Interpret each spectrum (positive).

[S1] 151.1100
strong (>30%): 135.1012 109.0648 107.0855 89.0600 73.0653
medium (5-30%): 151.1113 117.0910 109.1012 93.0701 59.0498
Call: Peaks explained: 109.1012 C8H13+, 109.0648 C7H9O+, 107.0855 C8H11+, 93.0701 C7H9+, 73.0653 C4H9O+, 59.0498 C3H7O+. The ion is C10H15O+. Eluted at 0.9 min.

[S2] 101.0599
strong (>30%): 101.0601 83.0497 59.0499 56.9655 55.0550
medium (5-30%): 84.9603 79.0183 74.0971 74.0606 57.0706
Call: Likely formula C5H8O2 ([M+H]+, ion C5H9O2+). Eluted at 1.5 min.
Possible structures for C5H8O2 [M+H]+ (probability): Acetylacetone, CC(=O)CC(C)=O, p=0.35; 4-Oxopentanal, CC(=O)CCC=O, p=0.10; Glutaraldehyde, O=CCCCC=O, p=0.09; not listed, p=0.46

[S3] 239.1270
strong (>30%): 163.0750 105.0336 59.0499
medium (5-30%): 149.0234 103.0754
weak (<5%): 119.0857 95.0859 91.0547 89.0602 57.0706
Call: Peaks explained: 163.0750 C10H11O2+, 105.0336 C7H5O+. Likely formula C13H18O4 ([M+H]+, ion C13H19O4+). Eluted at 1.0 min.
Possible structures for C13H18O4 [M+H]+ (probability): 2-[2-(2-methoxyethoxy)ethoxy]-1-phenylethanone, COCCOCCOCC(=O)c1ccccc1, p=0.14; 1-(2-hydroxypropoxy)propan-2-yl benzoate, CC(O)COCC(C)OC(=O)c1ccccc1, p=0.09; not listed, p=0.77

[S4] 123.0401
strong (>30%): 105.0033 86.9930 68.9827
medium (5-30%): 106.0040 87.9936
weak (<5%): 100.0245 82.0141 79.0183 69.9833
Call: Unassigned. Eluted at 1.1 min.

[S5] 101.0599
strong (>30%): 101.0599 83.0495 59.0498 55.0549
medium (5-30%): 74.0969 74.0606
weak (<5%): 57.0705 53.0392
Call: The ion is C5H9O2+. May be an in-source fragment. Eluted at 0.9 min.

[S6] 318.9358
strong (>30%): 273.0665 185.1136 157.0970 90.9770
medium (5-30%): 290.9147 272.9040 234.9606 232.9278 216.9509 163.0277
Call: No confident match or formula. Eluted at 1.2 min.

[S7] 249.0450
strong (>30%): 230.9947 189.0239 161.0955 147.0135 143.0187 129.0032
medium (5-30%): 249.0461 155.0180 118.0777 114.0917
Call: No confident match or formula. Eluted at 1.6 min.

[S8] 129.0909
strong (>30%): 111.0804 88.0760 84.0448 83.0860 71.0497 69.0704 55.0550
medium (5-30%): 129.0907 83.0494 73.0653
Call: Likely formula C7H12O2 ([M+H]+, ion C7H13O2+). Eluted at 1.7 min.

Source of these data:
The study covers: Bacteria, Fungi
Acquired on: Q Exactive Plus
Material: building material coupon swab
Setting: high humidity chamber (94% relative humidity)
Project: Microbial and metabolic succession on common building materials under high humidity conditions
Keywords: metabolomics, built environment
